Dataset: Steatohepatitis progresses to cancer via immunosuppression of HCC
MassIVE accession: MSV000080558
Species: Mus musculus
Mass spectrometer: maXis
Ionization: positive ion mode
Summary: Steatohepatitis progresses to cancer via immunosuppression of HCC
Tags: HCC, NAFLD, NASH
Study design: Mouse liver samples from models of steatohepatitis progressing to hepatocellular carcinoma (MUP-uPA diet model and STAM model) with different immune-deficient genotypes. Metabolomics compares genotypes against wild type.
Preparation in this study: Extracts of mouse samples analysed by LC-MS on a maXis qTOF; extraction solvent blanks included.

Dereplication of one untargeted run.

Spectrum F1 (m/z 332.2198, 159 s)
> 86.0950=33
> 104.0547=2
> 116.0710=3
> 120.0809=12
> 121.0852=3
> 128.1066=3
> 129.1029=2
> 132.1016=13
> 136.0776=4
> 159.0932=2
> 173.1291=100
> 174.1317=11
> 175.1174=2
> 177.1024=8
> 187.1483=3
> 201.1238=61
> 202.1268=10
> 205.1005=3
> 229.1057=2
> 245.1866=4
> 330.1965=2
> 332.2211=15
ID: Likely formula C15H29N3O5 ([M+H]+, ion C15H30N3O5+). Estimated probability 0.98.
Structure candidates for C15H29N3O5 [M+H]+, most likely first: Ser-Leu-Leu, CC(C)CC(NC(=O)C(CC(C)C)NC(=O)C(N)CO)C(=O)O 0.23 | Ser-Leu-Ile, CCC(C)C(NC(=O)C(CC(C)C)NC(=O)C(N)CO)C(=O)O 0.09 | Ser-Ile-Leu, CCC(C)C(NC(=O)C(N)CO)C(=O)NC(CC(C)C)C(=O)O 0.07 | Ser-Ile-Ile, CCC(C)C(NC(=O)C(NC(=O)C(N)CO)C(C)CC)C(=O)O 0.05 | something else 0.56
Assigned peaks: 120.0809 C8H10N+ | 132.1016 C6H14NO2+ | 173.1291 C8H17N2O2+ | 177.1024 C10H13N2O+ | 201.1238 C9H17N2O3+ | 245.1866 C12H25N2O3+ (loss of C3H5NO2) | 332.2211 precursor

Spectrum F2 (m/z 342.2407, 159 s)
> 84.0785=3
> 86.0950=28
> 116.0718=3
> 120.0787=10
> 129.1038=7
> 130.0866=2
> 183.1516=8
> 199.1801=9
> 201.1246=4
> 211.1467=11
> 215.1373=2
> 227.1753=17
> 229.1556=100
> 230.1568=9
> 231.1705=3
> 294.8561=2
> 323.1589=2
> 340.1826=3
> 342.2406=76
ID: [M+H]+ of C17H31N3O4: diprotin A, CCC(C)C(N)C(=O)N1CCCC1C(=O)NC(C(=O)O)C(C)CC, or an isomer much like it. Estimated probability 0.92.
Structure candidates for C17H31N3O4 [M+H]+, most likely first: diprotin A, CCC(C)C(N)C(=O)N1CCCC1C(=O)NC(C(=O)O)C(C)CC 0.32 | Leu-Pro-Ile, CCC(C)C(NC(=O)C1CCCN1C(=O)C(N)CC(C)C)C(=O)O 0.06 | Ile-Pro-Leu, CCC(C)C(N)C(=O)N1CCCC1C(=O)NC(CC(C)C)C(=O)O 0.04 | Leu-Pro-Leu, CC(C)CC(N)C(=O)N1CCCC1C(=O)NC(CC(C)C)C(=O)O 0.03 | something else 0.55
Assigned peaks: 199.1801 C11H23N2O+ | 211.1467 C16H19+ | 227.1753 C12H23N2O2+ | 229.1556 C11H21N2O3+ | 342.2406 precursor

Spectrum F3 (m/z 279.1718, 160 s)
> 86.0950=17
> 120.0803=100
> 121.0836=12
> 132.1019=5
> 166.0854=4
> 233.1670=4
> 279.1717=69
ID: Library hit: H-Phe-Leu-OH; C15H22N2O3; [M+H]+; CC(C)CC(NC(=O)C(N)Cc1ccccc1)C(=O)O. The isomer Phenylalanylisoleucine (CCC(C)C(NC(=O)C(N)Cc1ccccc1)C(=O)O) fits about as well.
Assigned peaks: 120.0803 C8H10N+ | 132.1019 C6H14NO2+ | 279.1717 precursor

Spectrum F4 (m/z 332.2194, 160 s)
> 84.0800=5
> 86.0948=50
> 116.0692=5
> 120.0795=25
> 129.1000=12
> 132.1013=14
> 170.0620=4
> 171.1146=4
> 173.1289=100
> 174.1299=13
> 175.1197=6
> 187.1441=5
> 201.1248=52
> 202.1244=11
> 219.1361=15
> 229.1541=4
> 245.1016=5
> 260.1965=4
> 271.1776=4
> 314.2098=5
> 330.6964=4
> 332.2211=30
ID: Likely formula C15H29N3O5 ([M+H]+, ion C15H30N3O5+). Estimated probability 0.96.
Structure candidates for C15H29N3O5 [M+H]+, most likely first: Ser-Leu-Leu, CC(C)CC(NC(=O)C(CC(C)C)NC(=O)C(N)CO)C(=O)O 0.23 | Ser-Leu-Ile, CCC(C)C(NC(=O)C(CC(C)C)NC(=O)C(N)CO)C(=O)O 0.09 | Ser-Ile-Leu, CCC(C)C(NC(=O)C(N)CO)C(=O)NC(CC(C)C)C(=O)O 0.07 | Ser-Ile-Ile, CCC(C)C(NC(=O)C(NC(=O)C(N)CO)C(C)CC)C(=O)O 0.05 | something else 0.56
Assigned peaks: 84.0800 C5H10N+ | 116.0692 C5H10NO2+ | 120.0795 C8H10N+ | 132.1013 C6H14NO2+ | 173.1289 C8H17N2O2+ | 187.1441 C9H19N2O2+ | 201.1248 C12H15N3+• | 229.1541 C11H21N2O3+ | 332.2211 precursor

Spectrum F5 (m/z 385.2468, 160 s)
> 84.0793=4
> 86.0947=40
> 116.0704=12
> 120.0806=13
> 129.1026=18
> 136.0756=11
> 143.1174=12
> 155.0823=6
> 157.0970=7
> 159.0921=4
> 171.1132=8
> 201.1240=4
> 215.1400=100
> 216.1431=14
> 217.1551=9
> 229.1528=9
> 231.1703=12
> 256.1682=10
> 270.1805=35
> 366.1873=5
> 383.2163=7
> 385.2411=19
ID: Likely formula C18H32N4O5 ([M+H]+, ion C18H33N4O5+). Estimated probability 0.93.
Assigned peaks: 116.0704 C5H10NO2+ | 120.0806 C8H10N+ | 129.1026 C6H13N2O+ | 136.0756 C8H10NO+ | 143.1174 C7H15N2O+ | 155.0823 C7H11N2O2+ | 157.0970 C7H13N2O2+ | 159.0921 C10H11N2+ | 171.1132 C8H15N2O2+ | 201.1240 C9H17N2O3+ | 215.1400 C10H19N2O3+ | 217.1551 C10H21N2O3+ | 229.1528 C11H21N2O3+ | 231.1703 C11H23N2O3+ | 256.1682 C17H22NO+ | 270.1805 C13H24N3O3+ | 385.2411 precursor

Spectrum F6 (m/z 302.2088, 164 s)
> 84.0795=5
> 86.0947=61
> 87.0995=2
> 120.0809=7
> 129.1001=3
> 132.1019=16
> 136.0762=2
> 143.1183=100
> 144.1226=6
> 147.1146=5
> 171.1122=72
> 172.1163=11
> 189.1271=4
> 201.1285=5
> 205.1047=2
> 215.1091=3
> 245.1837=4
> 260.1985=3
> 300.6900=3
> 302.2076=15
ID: Likely formula C14H27N3O4 ([M+H]+, ion C14H28N3O4+). Estimated probability 0.95.
Structure candidates for C14H27N3O4 [M+H]+, most likely first: Gly-Ile-Ile, CCC(C)C(NC(=O)C(NC(=O)CN)C(C)CC)C(=O)O 0.17 | Gly-Leu-Ile, CCC(C)C(NC(=O)C(CC(C)C)NC(=O)CN)C(=O)O 0.05 | Gly-Ile-Leu, CCC(C)C(NC(=O)CN)C(=O)NC(CC(C)C)C(=O)O 0.04 | something else 0.74
Assigned peaks: 84.0795 C5H10N+ | 120.0809 C8H10N+ | 132.1019 C6H14NO2+ | 143.1183 C7H15N2O+ | 171.1122 C8H15N2O2+ | 302.2076 precursor

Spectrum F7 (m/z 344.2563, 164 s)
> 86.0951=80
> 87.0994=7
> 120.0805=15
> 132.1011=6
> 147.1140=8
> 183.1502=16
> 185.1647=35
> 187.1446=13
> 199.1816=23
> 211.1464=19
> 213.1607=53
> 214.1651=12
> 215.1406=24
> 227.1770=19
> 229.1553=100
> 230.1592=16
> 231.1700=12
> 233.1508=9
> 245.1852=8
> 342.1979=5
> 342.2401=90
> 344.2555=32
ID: Likely formula C17H33N3O4 ([M+H]+, ion C17H34N3O4+). Estimated probability 0.98.
Assigned peaks: 86.0951 C5H12N+ | 120.0805 C8H10N+ | 132.1011 C6H14NO2+ | 185.1647 C10H21N2O+ | 187.1446 C9H19N2O2+ | 211.1464 C16H19+ | 213.1607 C11H21N2O2+ | 229.1553 C11H21N2O3+ | 231.1700 C11H23N2O3+ | 245.1852 C12H25N2O3+ (loss of C5H9NO) | 344.2555 precursor

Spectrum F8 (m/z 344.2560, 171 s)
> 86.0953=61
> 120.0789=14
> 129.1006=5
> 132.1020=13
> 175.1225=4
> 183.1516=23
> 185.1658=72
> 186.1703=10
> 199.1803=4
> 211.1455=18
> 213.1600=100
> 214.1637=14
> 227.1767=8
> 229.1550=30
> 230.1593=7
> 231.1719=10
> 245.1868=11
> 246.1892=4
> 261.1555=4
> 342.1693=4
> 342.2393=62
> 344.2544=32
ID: Likely formula C17H33N3O4 ([M+H]+, ion C17H34N3O4+). Estimated probability 0.98.
Assigned peaks: 86.0953 C5H12N+ | 132.1020 C6H14NO2+ | 175.1225 C11H15N2+ | 185.1658 C10H21N2O+ | 199.1803 C11H23N2O+ | 213.1600 C11H21N2O2+ | 229.1550 C11H21N2O3+ | 245.1868 C12H25N2O3+ (loss of C5H9NO) | 344.2544 precursor

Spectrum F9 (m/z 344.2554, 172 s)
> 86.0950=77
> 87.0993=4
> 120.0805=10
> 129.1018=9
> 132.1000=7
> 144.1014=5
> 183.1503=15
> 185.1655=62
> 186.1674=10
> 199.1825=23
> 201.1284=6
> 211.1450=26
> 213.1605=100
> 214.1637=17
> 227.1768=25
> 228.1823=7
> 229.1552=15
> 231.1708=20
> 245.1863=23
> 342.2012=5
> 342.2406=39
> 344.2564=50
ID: Likely formula C17H33N3O4 ([M+H]+, ion C17H34N3O4+). Estimated probability 0.98.
Assigned peaks: 120.0805 C8H10N+ | 129.1018 C6H13N2O+ | 144.1014 C7H14NO2+ | 185.1655 C10H21N2O+ | 201.1284 C14H17O+ | 211.1450 C11H19N2O2+ | 213.1605 C11H21N2O2+ | 229.1552 C11H21N2O3+ | 231.1708 C11H23N2O3+ | 245.1863 C12H25N2O3+ (loss of C5H9NO) | 344.2564 precursor

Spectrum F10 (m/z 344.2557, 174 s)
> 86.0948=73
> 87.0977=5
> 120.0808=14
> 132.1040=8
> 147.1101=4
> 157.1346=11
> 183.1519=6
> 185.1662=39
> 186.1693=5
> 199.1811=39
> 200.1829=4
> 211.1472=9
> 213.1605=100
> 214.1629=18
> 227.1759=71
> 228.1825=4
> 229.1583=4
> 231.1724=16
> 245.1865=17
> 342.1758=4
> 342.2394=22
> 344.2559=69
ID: Likely formula C17H33N3O4 ([M+H]+, ion C17H34N3O4+). Estimated probability 0.97.
Assigned peaks: 120.0808 C8H10N+ | 199.1811 C11H23N2O+ | 211.1472 C16H19+ | 213.1605 C11H21N2O2+ | 227.1759 C12H23N2O2+ | 245.1865 C12H25N2O3+ (loss of C5H9NO) | 344.2559 precursor

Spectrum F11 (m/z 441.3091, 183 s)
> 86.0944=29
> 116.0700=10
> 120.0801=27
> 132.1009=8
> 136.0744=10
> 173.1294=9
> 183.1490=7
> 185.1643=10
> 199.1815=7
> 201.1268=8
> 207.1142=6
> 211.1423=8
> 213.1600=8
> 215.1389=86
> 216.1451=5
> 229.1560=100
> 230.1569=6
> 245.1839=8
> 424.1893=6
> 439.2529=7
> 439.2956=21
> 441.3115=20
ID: Likely formula C22H40N4O5 ([M+H]+, ion C22H41N4O5+). Estimated probability 0.95.
Assigned peaks: 116.0700 C5H10NO2+ | 120.0801 C8H10N+ | 132.1009 C6H14NO2+ | 183.1490 C10H19N2O+ | 185.1643 C10H21N2O+ | 199.1815 C11H23N2O+ | 201.1268 C14H17O+ | 211.1423 C11H19N2O2+ | 213.1600 C11H21N2O2+ | 215.1389 C10H19N2O3+ | 229.1560 C14H19N3+• | 245.1839 C12H25N2O3+

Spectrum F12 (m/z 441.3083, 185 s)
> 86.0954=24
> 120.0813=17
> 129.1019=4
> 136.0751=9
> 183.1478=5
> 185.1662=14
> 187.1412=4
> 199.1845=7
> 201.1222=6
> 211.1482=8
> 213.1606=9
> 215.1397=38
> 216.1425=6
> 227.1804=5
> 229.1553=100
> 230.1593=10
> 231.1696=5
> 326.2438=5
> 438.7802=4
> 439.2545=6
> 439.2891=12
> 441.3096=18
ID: Likely formula C22H40N4O5 ([M+H]+, ion C22H41N4O5+). Estimated probability 0.97.
Assigned peaks: 86.0954 C5H12N+ | 120.0813 C8H10N+ | 129.1019 C6H13N2O+ | 136.0751 C8H10NO+ | 183.1478 C10H19N2O+ | 201.1222 C9H17N2O3+ | 211.1482 C16H19+ | 213.1606 C11H21N2O2+ | 215.1397 C10H19N2O3+ | 227.1804 C17H23+ | 229.1553 C11H21N2O3+ | 231.1696 C11H23N2O3+ | 326.2438 C17H32N3O3+ | 441.3096 precursor

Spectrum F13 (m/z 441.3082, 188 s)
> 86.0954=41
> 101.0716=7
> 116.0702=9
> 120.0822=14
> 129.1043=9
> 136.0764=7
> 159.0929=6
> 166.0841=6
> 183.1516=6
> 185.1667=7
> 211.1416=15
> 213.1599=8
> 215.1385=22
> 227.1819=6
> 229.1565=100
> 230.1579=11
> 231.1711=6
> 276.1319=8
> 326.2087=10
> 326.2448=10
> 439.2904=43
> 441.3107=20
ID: Likely formula C22H40N4O5 ([M+H]+, ion C22H41N4O5+). Estimated probability 0.96.
Assigned peaks: 86.0954 C5H12N+ | 101.0716 C4H9N2O+ | 116.0702 C5H10NO2+ | 136.0764 C8H10NO+ | 213.1599 C11H21N2O2+ | 215.1385 C10H19N2O3+ | 229.1565 C14H19N3+• | 231.1711 C11H23N2O3+ | 441.3107 precursor

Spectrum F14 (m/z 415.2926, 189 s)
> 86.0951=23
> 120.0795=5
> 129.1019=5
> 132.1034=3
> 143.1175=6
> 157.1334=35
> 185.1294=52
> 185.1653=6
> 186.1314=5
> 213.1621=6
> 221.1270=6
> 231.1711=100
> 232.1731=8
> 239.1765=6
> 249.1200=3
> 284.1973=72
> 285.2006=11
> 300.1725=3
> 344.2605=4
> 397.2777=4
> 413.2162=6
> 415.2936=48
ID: Likely formula C20H38N4O5 ([M+H]+, ion C20H39N4O5+). Estimated probability 0.98.
Assigned peaks: 86.0951 C5H12N+ | 120.0795 C8H10N+ | 129.1019 C6H13N2O+ | 143.1175 C7H15N2O+ | 157.1334 C8H17N2O+ | 185.1653 C10H21N2O+ | 213.1621 C16H21+ | 221.1270 C12H17N2O2+ | 231.1711 C11H23N2O3+ | 239.1765 C13H23N2O2+ | 284.1973 C14H26N3O3+ | 415.2936 precursor

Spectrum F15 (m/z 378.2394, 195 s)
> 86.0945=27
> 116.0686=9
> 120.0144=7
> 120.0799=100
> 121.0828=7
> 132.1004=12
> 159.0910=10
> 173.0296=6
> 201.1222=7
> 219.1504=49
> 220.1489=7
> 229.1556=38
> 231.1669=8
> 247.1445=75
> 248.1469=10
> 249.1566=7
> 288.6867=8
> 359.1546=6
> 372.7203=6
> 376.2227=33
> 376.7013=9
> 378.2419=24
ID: Likely formula C20H31N3O4 ([M+H]+, ion C20H32N3O4+). Estimated probability 0.95.
Assigned peaks: 120.0799 C8H10N+ | 159.0910 C10H11N2+ | 201.1222 C9H17N2O3+ | 229.1556 C11H21N2O3+ | 247.1445 C14H19N2O2+ | 378.2419 precursor

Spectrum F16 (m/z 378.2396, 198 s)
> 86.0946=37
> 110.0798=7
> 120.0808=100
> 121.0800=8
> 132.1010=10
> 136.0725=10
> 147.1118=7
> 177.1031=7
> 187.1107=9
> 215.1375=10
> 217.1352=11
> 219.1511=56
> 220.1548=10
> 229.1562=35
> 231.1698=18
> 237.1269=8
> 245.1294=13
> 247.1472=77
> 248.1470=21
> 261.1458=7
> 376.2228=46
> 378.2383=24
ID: Likely formula C20H31N3O4 ([M+H]+, ion C20H32N3O4+). Estimated probability 0.95.
Assigned peaks: 120.0808 C8H10N+ | 132.1010 C6H14NO2+ | 147.1118 C6H15N2O2+ | 177.1031 C10H13N2O+ | 187.1107 C13H15O+ | 215.1375 C10H19N2O3+ | 229.1562 C14H19N3+• | 231.1698 C11H23N2O3+ | 237.1269 C17H17O+ | 245.1294 C14H17N2O2+ | 247.1472 C19H19+ | 378.2383 precursor

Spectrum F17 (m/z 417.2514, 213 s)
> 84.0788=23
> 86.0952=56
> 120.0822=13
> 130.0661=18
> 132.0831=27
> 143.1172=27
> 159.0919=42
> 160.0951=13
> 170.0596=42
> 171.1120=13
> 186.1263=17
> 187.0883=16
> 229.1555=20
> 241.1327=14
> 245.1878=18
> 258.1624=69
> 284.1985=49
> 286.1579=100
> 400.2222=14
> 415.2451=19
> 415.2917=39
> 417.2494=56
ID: Likely formula C22H32N4O4 ([M+H]+, ion C22H33N4O4+). Estimated probability 0.94.
Assigned peaks: 86.0952 C5H12N+ | 143.1172 C7H15N2O+ | 159.0919 C10H11N2+ | 170.0596 C11H8NO+ | 171.1120 C8H15N2O2+ | 186.1263 C13H16N+ | 229.1555 C11H21N2O3+ | 241.1327 C15H17N2O+ | 258.1624 C17H22O2+• | 286.1579 C21H20N+ | 400.2222 C22H30N3O4+ (loss of NH3) | 417.2494 precursor

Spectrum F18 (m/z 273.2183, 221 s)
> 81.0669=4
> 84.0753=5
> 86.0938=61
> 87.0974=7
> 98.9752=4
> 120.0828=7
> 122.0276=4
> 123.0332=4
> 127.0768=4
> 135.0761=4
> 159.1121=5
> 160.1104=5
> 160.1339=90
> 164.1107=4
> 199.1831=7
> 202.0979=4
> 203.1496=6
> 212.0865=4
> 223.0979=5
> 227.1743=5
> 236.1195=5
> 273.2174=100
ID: Likely formula C14H28N2O3 ([M+H]+, ion C14H29N2O3+). Class: Carboxylic acids and derivatives. Estimated probability 0.90.
Assigned peaks: 135.0761 C4H11N2O3+ | 159.1121 C7H15N2O2+ | 160.1339 C8H18NO2+ | 227.1743 C12H23N2O2+ (loss of C2H6O) | 273.2174 precursor

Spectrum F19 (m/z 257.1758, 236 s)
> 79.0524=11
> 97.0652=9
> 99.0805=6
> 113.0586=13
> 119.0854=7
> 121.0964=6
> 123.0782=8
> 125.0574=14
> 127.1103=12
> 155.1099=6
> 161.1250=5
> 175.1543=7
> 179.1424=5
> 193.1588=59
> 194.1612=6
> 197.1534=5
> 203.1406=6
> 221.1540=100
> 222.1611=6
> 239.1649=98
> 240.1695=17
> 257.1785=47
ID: Likely formula C14H24O4 ([M+H]+, ion C14H25O4+). Estimated probability 0.85.
Assigned peaks: 97.0652 C6H9O+ | 99.0805 C6H11O+ | 113.0586 C6H9O2+ | 119.0854 C9H11+ | 127.1103 C8H15O+ | 179.1424 C12H19O+ (loss of C2H6O3) | 193.1588 C13H21O+ (loss of CH2O2 + H2O) | 197.1534 C12H21O2+ (loss of C2H4O2) | 221.1540 C14H21O2+ (loss of 2 H2O) | 239.1649 C14H23O3+ (loss of H2O)

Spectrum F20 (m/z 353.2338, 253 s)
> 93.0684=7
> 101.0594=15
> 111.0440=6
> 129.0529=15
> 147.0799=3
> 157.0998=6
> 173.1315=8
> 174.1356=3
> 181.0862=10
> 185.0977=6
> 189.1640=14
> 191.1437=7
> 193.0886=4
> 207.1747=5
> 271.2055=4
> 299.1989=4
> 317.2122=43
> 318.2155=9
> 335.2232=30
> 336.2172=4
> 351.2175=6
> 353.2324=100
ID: The ion is C20H33O5+. Estimated probability 1.00.
Assigned peaks: 101.0594 C5H9O2+ | 111.0440 C6H7O2+ | 147.0799 C10H11O+ | 157.0998 C12H13+ | 173.1315 C13H17+ | 181.0862 C10H13O3+ | 189.1640 C14H21+ | 191.1437 C13H19O+ | 207.1747 C14H23O+ | 271.2055 C19H27O+ (loss of CH6O4) | 299.1989 C20H27O2+ (loss of 3 H2O) | 317.2122 C20H29O3+ (loss of 2 H2O) | 335.2232 C20H31O4+ (loss of H2O) | 353.2324 precursor

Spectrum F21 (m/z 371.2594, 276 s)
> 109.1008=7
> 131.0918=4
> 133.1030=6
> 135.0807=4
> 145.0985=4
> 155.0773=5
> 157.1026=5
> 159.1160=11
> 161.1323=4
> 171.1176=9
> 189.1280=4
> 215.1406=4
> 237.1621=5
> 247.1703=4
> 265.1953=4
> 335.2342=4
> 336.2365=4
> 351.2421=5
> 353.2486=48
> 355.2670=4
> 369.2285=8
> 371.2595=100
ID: The ion is C24H35O3+. Estimated probability 0.99.
Assigned peaks: 109.1008 C8H13+ | 135.0807 C9H11O+ | 159.1160 C12H15+ | 161.1323 C12H17+ | 171.1176 C13H15+ | 189.1280 C13H17O+ | 237.1621 C18H21+ | 247.1703 C16H23O2+ | 265.1953 C20H25+ | 335.2342 C24H31O+ (loss of 2 H2O) | 353.2486 C24H33O2+ (loss of H2O) | 371.2595 precursor

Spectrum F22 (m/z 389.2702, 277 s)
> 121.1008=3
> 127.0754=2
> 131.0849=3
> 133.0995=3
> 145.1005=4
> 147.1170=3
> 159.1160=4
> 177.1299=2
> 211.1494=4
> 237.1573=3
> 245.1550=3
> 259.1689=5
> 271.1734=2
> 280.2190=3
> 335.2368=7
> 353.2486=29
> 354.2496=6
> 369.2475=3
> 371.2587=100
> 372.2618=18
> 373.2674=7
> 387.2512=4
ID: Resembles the [M+H-H2O]+ spectrum of 12-Ketolithocholic acid (CC(CCC(=O)O)C1CCC2C3CCC4CC(O)CCC4(C)C3CC(=O)C12C, m/z 373.2737); the precursor differs by +O. That gives C24H37O4+. The formula is firmer than the structure.
Assigned peaks: 121.1008 C9H13+ | 145.1005 C11H13+ | 147.1170 C11H15+ | 159.1160 C12H15+ | 259.1689 C17H23O2+ | 335.2368 C24H31O+ (loss of 3 H2O) | 353.2486 C24H33O2+ (loss of 2 H2O) | 371.2587 C24H35O3+ (loss of H2O)

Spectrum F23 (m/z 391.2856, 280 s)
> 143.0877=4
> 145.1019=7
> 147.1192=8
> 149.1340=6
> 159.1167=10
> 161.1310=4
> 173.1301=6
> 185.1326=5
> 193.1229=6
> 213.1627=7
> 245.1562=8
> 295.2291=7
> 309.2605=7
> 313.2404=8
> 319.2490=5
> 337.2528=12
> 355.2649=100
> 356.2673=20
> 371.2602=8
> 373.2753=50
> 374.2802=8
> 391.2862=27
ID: The ion is C24H39O4+. Estimated probability 1.00.
Assigned peaks: 145.1019 C11H13+ | 159.1167 C12H15+ | 161.1310 C12H17+ | 185.1326 C14H17+ | 193.1229 C12H17O2+ | 213.1627 C16H21+ | 337.2528 C24H33O+ (loss of 3 H2O) | 355.2649 C24H35O2+ (loss of 2 H2O) | 373.2753 C24H37O3+ (loss of H2O) | 391.2862 precursor

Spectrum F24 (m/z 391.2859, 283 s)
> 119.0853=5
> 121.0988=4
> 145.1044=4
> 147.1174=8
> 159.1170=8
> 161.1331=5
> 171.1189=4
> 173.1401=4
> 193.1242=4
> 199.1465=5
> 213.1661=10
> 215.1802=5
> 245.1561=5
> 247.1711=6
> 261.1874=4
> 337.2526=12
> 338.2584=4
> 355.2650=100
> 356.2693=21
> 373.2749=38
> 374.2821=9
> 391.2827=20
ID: The ion is C24H39O4+. Class: Steroids and steroid derivatives. Estimated probability 1.00.
Assigned peaks: 119.0853 C9H11+ | 147.1174 C11H15+ | 159.1170 C12H15+ | 161.1331 C12H17+ | 199.1465 C15H19+ | 215.1802 C16H23+ | 337.2526 C24H33O+ (loss of 3 H2O) | 355.2650 C24H35O2+ (loss of 2 H2O) | 373.2749 C24H37O3+ (loss of H2O)

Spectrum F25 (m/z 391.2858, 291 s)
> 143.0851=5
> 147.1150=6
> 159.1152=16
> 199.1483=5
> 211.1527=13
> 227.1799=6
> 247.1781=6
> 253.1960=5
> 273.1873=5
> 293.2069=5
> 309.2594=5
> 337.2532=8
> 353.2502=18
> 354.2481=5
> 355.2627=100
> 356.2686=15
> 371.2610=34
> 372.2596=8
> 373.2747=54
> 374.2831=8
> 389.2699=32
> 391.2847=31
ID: The ion is C24H39O4+. Estimated probability 1.00.
Assigned peaks: 143.0851 C11H11+ | 199.1483 C15H19+ | 227.1799 C17H23+ | 337.2532 C24H33O+ (loss of 3 H2O) | 355.2627 C24H35O2+ (loss of 2 H2O) | 373.2747 C24H37O3+ (loss of H2O) | 391.2847 precursor
